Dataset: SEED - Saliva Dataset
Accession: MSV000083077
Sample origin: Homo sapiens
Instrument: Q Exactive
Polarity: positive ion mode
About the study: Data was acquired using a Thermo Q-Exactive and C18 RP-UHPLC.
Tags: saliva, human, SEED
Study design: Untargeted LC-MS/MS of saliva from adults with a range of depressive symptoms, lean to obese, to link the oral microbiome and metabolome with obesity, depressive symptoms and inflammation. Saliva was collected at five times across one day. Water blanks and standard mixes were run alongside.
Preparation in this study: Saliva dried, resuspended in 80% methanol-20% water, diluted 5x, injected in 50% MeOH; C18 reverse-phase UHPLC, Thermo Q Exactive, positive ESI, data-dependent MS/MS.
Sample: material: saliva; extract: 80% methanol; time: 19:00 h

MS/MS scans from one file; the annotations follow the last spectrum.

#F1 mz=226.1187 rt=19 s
m/z 226.119 (I 999) C10H16N3O3+ precursor
m/z 83.061 (I 931) C4H7N2+
m/z 116.071 (I 719) C5H10NO2+
m/z 84.045 (I 311) C4H6NO+
m/z 129.066 (I 264) C5H9N2O2+ (C5H7NO lost)
m/z 70.065 (I 256) C4H8N+
m/z 181.097 (I 70) C9H13N2O2+ (CH3NO lost)
m/z 209.092 (I 51) C10H13N2O3+ (NH3 lost)
m/z 180.113 (I 46) C9H14N3O+ (CH2O2 lost)
m/z 110.071 (I 41) C5H8N3+
#F2 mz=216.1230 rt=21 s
m/z 70.065 (I 999) C4H8N+
m/z 84.081 (I 438) C5H10N+
m/z 71.069 (I 361)
m/z 116.071 (I 246) C5H10NO2+
m/z 216.124 (I 241) C10H18NO4+ precursor
m/z 156.077 (I 140)
m/z 110.072 (I 120)
m/z 117.074 (I 93)
m/z 72.081 (I 93) C4H10N+
m/z 72.072 (I 85)
m/z 198.112 (I 83) C10H16NO3+ (H2O lost)
m/z 197.129 (I 75)
m/z 118.075 (I 70)
m/z 129.102 (I 67)
m/z 60.045 (I 66) C2H6NO+
m/z 81.034 (I 64) C5H5O+
m/z 84.045 (I 59) C4H6NO+
m/z 101.060 (I 53) C5H9O2+
m/z 112.076 (I 32)
m/z 179.118 (I 32)
m/z 120.081 (I 31)
m/z 95.060 (I 29)
#F3 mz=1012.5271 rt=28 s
m/z 155.082 (I 999) C7H11N2O2+
m/z 70.065 (I 811) C4H8N+
m/z 127.087 (I 717) C6H11N2O+
m/z 129.102 (I 609) C6H13N2O+
m/z 110.071 (I 538) C5H8N3+
m/z 186.124 (I 249) C8H16N3O2+
m/z 252.135 (I 194)
m/z 245.113 (I 146) C10H17N2O5+
m/z 235.118 (I 142)
m/z 283.176 (I 136)
m/z 195.113 (I 128) C10H15N2O2+
m/z 126.055 (I 115) C6H8NO2+
m/z 309.192 (I 108)
m/z 212.139 (I 104) C10H18N3O2+
m/z 244.129 (I 88) C10H18N3O4+
m/z 98.060 (I 84) C5H8NO+
m/z 304.177 (I 43) C15H22N5O2+
m/z 247.119 (I 40)
m/z 147.077 (I 39)
m/z 167.118 (I 39)
m/z 234.124 (I 38)
m/z 207.125 (I 36)
#F4 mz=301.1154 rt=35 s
m/z 301.116 (I 999) C14H18N2NaO4+ precursor
m/z 204.063 (I 959) C9H11NNaO3+ (C5H7NO lost)
m/z 138.052 (I 305) C5H9NNaO2+
m/z 70.065 (I 192) C4H8N+
m/z 158.118 (I 63) C8H16NO2+
m/z 110.071 (I 53)
m/z 102.091 (I 30)
m/z 136.076 (I 22)
m/z 205.067 (I 21)
#F5 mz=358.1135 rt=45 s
m/z 70.066 (I 999) C4H8N+
m/z 178.050 (I 670) C9H8NO3+
m/z 182.045 (I 647) C8H8NO4+
m/z 179.034 (I 619) C9H7O4+
m/z 196.060 (I 404) C9H10NO4+
m/z 151.039 (I 386) C8H7O3+
m/z 150.055 (I 330) C8H8NO2+
m/z 238.071 (I 295) C11H12NO5+
m/z 136.039 (I 206) C7H6NO2+
m/z 358.113 (I 185) C15H20NO9+ precursor
m/z 110.072 (I 181)
m/z 138.055 (I 99) C7H8NO2+
m/z 134.060 (I 97) C8H8NO+
m/z 122.060 (I 96) C7H8NO+
m/z 316.102 (I 92) C13H18NO8+ (C2H2O lost)
m/z 60.045 (I 76) C2H6NO+
m/z 127.087 (I 74)
m/z 84.045 (I 71) C4H6NO+
m/z 160.040 (I 71) C9H6NO2+
m/z 256.082 (I 55) C11H14NO6+
m/z 147.076 (I 52)
m/z 51.904 (I 35)
#F6 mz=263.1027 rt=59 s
m/z 200.071 (I 999) C12H10NO2+ (CH5NO2 lost)
m/z 175.087 (I 830) C10H11N2O+ (C3H4O3 lost)
m/z 91.054 (I 430) C7H7+
m/z 70.029 (I 410) C3H4NO+
m/z 120.081 (I 378) C8H10N+
m/z 70.065 (I 363) C4H8N+
m/z 172.076 (I 252) C11H10NO+ (C2H5NO3 lost)
m/z 182.061 (I 143) C12H8NO+ (CH7NO3 lost)
m/z 189.101 (I 123)
m/z 221.093 (I 111) C11H13N2O3+ (C2H2O lost)
m/z 245.092 (I 105) C13H13N2O3+ (H2O lost)
m/z 217.098 (I 105)
m/z 235.109 (I 89) C12H15N2O3+ (CO lost)
m/z 131.049 (I 87) C9H7O+
m/z 169.964 (I 65)
m/z 178.115 (I 60)
m/z 53.049 (I 54)
#F7 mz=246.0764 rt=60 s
m/z 200.071 (I 999) C12H10NO2+ (CH2O2 lost)
m/z 182.061 (I 415) C12H8NO+ (CH2O2 + H2O lost)
m/z 103.054 (I 390) C8H7+
m/z 172.076 (I 356) C11H10NO+ (C2H2O3 lost)
m/z 131.049 (I 141) C9H7O+
m/z 157.065 (I 130) C11H9O+ (C2H3NO3 lost)
m/z 70.029 (I 127) C3H4NO+
m/z 107.050 (I 107) C7H7O+
m/z 201.075 (I 104)
m/z 110.071 (I 94)
m/z 160.020 (I 75)
m/z 84.960 (I 71)
m/z 66.884 (I 67)
m/z 72.065 (I 67)
m/z 70.065 (I 66)
#F8 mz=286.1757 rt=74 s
m/z 127.087 (I 999) C6H11N2O+
m/z 70.065 (I 738) C4H8N+
m/z 155.082 (I 487) C7H11N2O2+
m/z 229.155 (I 88) C11H21N2O3+ (C2H3NO lost)
m/z 127.119 (I 64)
#F9 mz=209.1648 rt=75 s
m/z 100.112 (I 999) C6H14N+
m/z 209.166 (I 775) C12H21N2O+ precursor
m/z 70.065 (I 652) C4H8N+
m/z 203.938 (I 365)
m/z 186.965 (I 350)
m/z 83.086 (I 329) C6H11+
m/z 139.087 (I 325) C7H11N2O+ (C5H10 lost)
m/z 127.087 (I 286) C6H11N2O+ (C6H10 lost)
m/z 110.060 (I 141) C6H8NO+ (C6H13N lost)
m/z 155.082 (I 130)
m/z 55.055 (I 101) C4H7+
m/z 82.065 (I 98) C5H8N+
m/z 185.928 (I 85)
m/z 148.096 (I 62)
m/z 72.880 (I 62)
m/z 202.883 (I 62)
m/z 170.884 (I 57)
m/z 116.980 (I 55)
#F10 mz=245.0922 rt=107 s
m/z 91.054 (I 999) C7H7+
m/z 175.087 (I 865) C10H11N2O+ (C3H2O2 lost)
m/z 203.082 (I 746) C11H11N2O2+ (C2H2O lost)
m/z 130.065 (I 464) C9H8N+
m/z 245.092 (I 335) C13H13N2O3+ precursor
m/z 157.076 (I 185) C10H9N2+ (C3H4O3 lost)
m/z 70.065 (I 122) C4H8N+
m/z 158.060 (I 107) C10H8NO+ (C3H5NO2 lost)
m/z 85.029 (I 86) C4H5O2+
m/z 147.092 (I 83) C9H11N2+ (C4H2O3 lost)
m/z 120.081 (I 47) C8H10N+
m/z 147.077 (I 44)
m/z 176.090 (I 40)
m/z 204.085 (I 37)
m/z 92.058 (I 36)
#F11 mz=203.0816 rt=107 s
m/z 130.065 (I 999) C9H8N+ (C2H3NO2 lost)
m/z 203.082 (I 548) C11H11N2O2+ precursor
m/z 157.076 (I 411) C10H9N2+ (CH2O2 lost)
m/z 158.060 (I 343) C10H8NO+ (CH3NO lost)
m/z 110.071 (I 126)
m/z 62.061 (I 113)
m/z 175.087 (I 72) C10H11N2O+ (CO lost)
m/z 86.097 (I 59)
m/z 91.093 (I 53)
m/z 84.081 (I 50)
m/z 156.077 (I 49)
m/z 95.047 (I 45)
#F12 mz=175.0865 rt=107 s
m/z 91.054 (I 999) C7H7+ (C3H4N2O lost)
m/z 175.088 (I 115) C10H11N2O+ precursor
m/z 132.081 (I 86) C9H10N+ (HNCO lost)
m/z 70.066 (I 81) C4H8N+
m/z 151.938 (I 80)
m/z 130.064 (I 57) C9H8N+ (CH3NO lost)
m/z 125.002 (I 55)
#F13 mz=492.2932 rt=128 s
m/z 492.293 (I 999) C23H38N7O5+ precursor
m/z 86.097 (I 775) C5H12N+
m/z 345.225 (I 626) C14H29N6O4+
m/z 70.065 (I 506) C4H8N+
m/z 175.119 (I 275) C6H15N4O2+
m/z 112.087 (I 195) C5H10N3+
m/z 305.160 (I 170) C13H19N7O2+•
m/z 197.103 (I 165) C8H13N4O2+
m/z 115.087 (I 146) C5H11N2O+
m/z 172.108 (I 117) C7H14N3O2+
m/z 215.114 (I 110) C8H15N4O3+
m/z 140.082 (I 98) C6H10N3O+
m/z 158.092 (I 91) C6H12N3O2+
m/z 171.113 (I 85) C8H15N2O2+
m/z 327.213 (I 78) C14H27N6O3+
m/z 120.081 (I 73) C8H10N+
m/z 127.087 (I 67) C6H11N2O+
m/z 166.087 (I 65) C9H12NO2+
m/z 362.182 (I 62) C17H24N5O4+
m/z 346.228 (I 61)
m/z 116.071 (I 49) C5H10NO2+
m/z 310.187 (I 47) C14H24N5O3+
#F14 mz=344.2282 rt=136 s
m/z 89.060 (I 999) C4H9O2+
m/z 133.086 (I 629) C6H13O3+
m/z 70.065 (I 365)
m/z 327.200 (I 220) C14H31O8+ (NH3 lost)
m/z 177.113 (I 83) C8H17O4+
m/z 127.087 (I 55)
m/z 110.071 (I 39)
m/z 328.203 (I 37)
m/z 250.939 (I 32)
m/z 232.928 (I 31)
m/z 271.167 (I 28)
m/z 59.921 (I 21)
#F15 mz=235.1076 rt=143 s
m/z 120.081 (I 999) C8H10N+
m/z 175.087 (I 485) C10H11N2O+ (C2H4O2 lost)
m/z 91.054 (I 436) C7H7+
m/z 130.065 (I 436) C9H8N+
m/z 190.086 (I 154) C11H12NO2+ (CH3NO lost)
m/z 172.076 (I 135) C11H10NO+ (CH5NO2 lost)
m/z 235.108 (I 126) C12H15N2O3+ precursor
m/z 144.081 (I 106) C10H10N+ (C2H5NO3 lost)
m/z 88.039 (I 58) C3H6NO2+
m/z 217.098 (I 47) C12H13N2O2+ (H2O lost)
m/z 98.024 (I 47) C4H4NO2+
m/z 121.084 (I 43)
m/z 147.091 (I 43) C9H11N2+ (C3H4O3 lost)
m/z 119.073 (I 32)
m/z 176.071 (I 30)
m/z 218.081 (I 26)
m/z 176.091 (I 21)
m/z 103.054 (I 20)
#F16 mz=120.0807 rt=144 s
m/z 120.081 (I 999) C8H10N+ precursor
m/z 103.054 (I 258) C8H7+ (NH3 lost)
m/z 97.008 (I 111)
m/z 93.070 (I 88) C7H9+ (HCN lost)
m/z 91.054 (I 54) C7H7+ (CH3N lost)
m/z 78.997 (I 20)
m/z 102.013 (I 13)
m/z 60.987 (I 9)
m/z 84.960 (I 9)
m/z 60.077 (I 9)
m/z 104.058 (I 8)
#F17 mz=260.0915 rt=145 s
m/z 200.071 (I 999) C12H10NO2+ (C2H4O2 lost)
m/z 121.065 (I 537) C8H9O+
m/z 182.060 (I 310) C12H8NO+ (C2H6O3 lost)
m/z 172.076 (I 219) C11H10NO+ (C3H4O3 lost)
m/z 131.049 (I 167) C9H7O+
m/z 103.054 (I 141) C8H7+
m/z 157.065 (I 132) C11H9O+
m/z 163.075 (I 68) C10H11O2+ (C4H3NO2 lost)
m/z 260.091 (I 60) C14H14NO4+ precursor
m/z 201.074 (I 57)
m/z 144.081 (I 39)
m/z 183.067 (I 37)
m/z 154.066 (I 29)
m/z 135.081 (I 29)
m/z 228.064 (I 27)
#F18 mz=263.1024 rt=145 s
m/z 120.081 (I 999) C8H10N+
m/z 235.108 (I 451) C12H15N2O3+ (CO lost)
m/z 175.087 (I 260) C10H11N2O+ (C3H4O3 lost)
m/z 130.065 (I 235) C9H8N+
m/z 190.087 (I 117) C11H12NO2+ (C2H3NO2 lost)
m/z 217.097 (I 108) C12H13N2O2+ (CH2O2 lost)
m/z 88.040 (I 101) C3H6NO2+
m/z 172.076 (I 80) C11H10NO+ (C2H5NO3 lost)
m/z 116.071 (I 70) C5H10NO2+
m/z 91.054 (I 33)
m/z 98.024 (I 29)
m/z 218.082 (I 29)
m/z 144.081 (I 22)
#F19 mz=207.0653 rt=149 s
m/z 126.031 (I 999) C6H6O3+•
m/z 207.065 (I 652) C11H11O4+ precursor
m/z 81.034 (I 384) C5H5O+
m/z 125.023 (I 186) C6H5O3+ (C5H6O lost)
m/z 83.049 (I 169) C5H7O+
m/z 84.960 (I 65)
m/z 149.060 (I 58) C9H9O2+ (C2H2O2 lost)
m/z 177.086 (I 37)
m/z 182.124 (I 37)
#F20 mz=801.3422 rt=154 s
m/z 136.076 (I 999) C8H10NO+
m/z 86.097 (I 903) C5H12N+
m/z 250.119 (I 831) C12H16N3O3+
m/z 278.113 (I 483) C13H16N3O4+
m/z 391.198 (I 459)
m/z 226.119 (I 271) C10H16N3O3+
m/z 233.092 (I 223) C12H13N2O3+
m/z 133.061 (I 218) C4H9N2O3+
m/z 249.160 (I 154) C14H21N2O2+
m/z 248.087 (I 148) C8H14N3O6+
m/z 146.060 (I 141) C9H8NO+
m/z 279.096 (I 126) C9H11N8O3+
m/z 191.082 (I 73) C10H11N2O2+
m/z 373.189 (I 72)
m/z 261.087 (I 71) C13H13N2O4+
m/z 277.154 (I 66) C15H21N2O3+
m/z 411.153 (I 65)
m/z 87.055 (I 61) C3H7N2O+
m/z 231.061 (I 59) C8H11N2O6+
m/z 251.102 (I 56) C12H15N2O4+
m/z 85.040 (I 53) C3H5N2O+
m/z 392.198 (I 47)

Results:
F1 (226.1187): The ion is C10H16N3O3+. Class: Carboxylic acids and derivatives.
F2 (216.1230): C10H18NO4+; most likely C10H17NO4 as [M+H]+. No structure assigned. Class: Carboxylic acids and derivatives.
F3 (1012.5271): The ion is C46H70N13O13+.
F4 (301.1154): C14H18N2NaO4+; most likely C14H18N2O4 as [M+Na]+. No structure assigned. Class: Carboxylic acids and derivatives.
Chance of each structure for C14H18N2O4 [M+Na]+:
- prolyltyrosine, O=C(O)C(Cc1ccc(O)cc1)NC(=O)C1CCCN1 (0.15)
- tyrosyl-proline, NC(Cc1ccc(O)cc1)C(=O)N1CCCC1C(=O)O (0.14)
- not listed (0.71)
F5 (358.1135): The ion is C15H20NO9+. Class: Carboxylic acids and derivatives.
F6 (263.1027): The ion is C13H15N2O4+. Class: Carboxylic acids and derivatives.
Chance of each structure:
- Asp-Phe, NC(CC(=O)O)C(=O)NC(Cc1ccccc1)C(=O)O as [M+H-H2O]+ (0.30)
- O=C(O)CC1NC(=O)C(Cc2ccccc2)NC1=O as [M+H]+ (0.22)
- 6-amino-3-benzyl-1,4-oxazocane-2,5,8-trione, NC1CC(=O)OC(=O)C(Cc2ccccc2)NC1=O as [M+H]+ (0.04)
- NC(CC(=O)O)C(=O)NC1Cc2ccccc2C1=O as [M+H]+ (0.03)
- not listed (0.41)
F7 (246.0764): The ion is C13H12NO4+.
F8 (286.1757): C13H24N3O4+; most likely C13H23N3O4 as [M+H]+. No structure assigned. Class: Polypeptides.
F9 (209.1648): The ion is C12H21N2O+.
F10 (245.0922): C13H13N2O3+; most likely C13H12N2O3 as [M+H]+. No structure assigned.
Chance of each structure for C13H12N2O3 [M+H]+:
- 1-acetyl-3-benzylidenepiperazine-2,5-dione, CC(=O)N1CC(=O)NC(=Cc2ccccc2)C1=O (0.48)
- not listed (0.52)
F11 (203.0816): The ion is C11H11N2O2+.
F12 (175.0865): The ion is C10H11N2O+.
F13 (492.2932): C23H38N7O5+; most likely C23H37N7O5 as [M+H]+. No structure assigned. Class: Polypeptides.
Chance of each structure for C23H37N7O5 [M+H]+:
- CCC(C)C(N)C(=O)NCC(=O)NC(CCCNC(=N)N)C(=O)NC(Cc1ccccc1)C(=O)O (in silico) (0.17)
- not listed (0.83)
F14 (344.2282): The ion is C14H34NO8+. Class: Organooxygen compounds.
F15 (235.1076): The ion is C12H15N2O3+. Class: Carboxylic acids and derivatives.
F16 (120.0807): The ion is C8H10N+.
F17 (260.0915): C14H14NO4+; most likely C14H13NO4 as [M+H]+. No structure assigned. Class: Carboxylic acids and derivatives.
Chance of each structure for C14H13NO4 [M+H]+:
- methyl 2-(2,5-dioxopyrrol-1-yl)-3-phenylpropanoate, COC(=O)C(Cc1ccccc1)N1C(=O)C=CC1=O (0.39)
- not listed (0.61)
F18 (263.1024): The ion is C13H15N2O4+. Class: Carboxylic acids and derivatives.
Chance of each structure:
- Asp-Phe, NC(CC(=O)O)C(=O)NC(Cc1ccccc1)C(=O)O as [M+H-H2O]+ (0.30)
- O=C(O)CC1NC(=O)C(Cc2ccccc2)NC1=O as [M+H]+ (0.17)
- 6-amino-3-benzyl-1,4-oxazocane-2,5,8-trione, NC1CC(=O)OC(=O)C(Cc2ccccc2)NC1=O as [M+H]+ (0.04)
- not listed (0.49)
F19 (207.0653): The ion is C11H11O4+.
F20 (801.3422): The ion is C36H49N8O13+. Class: Polypeptides.
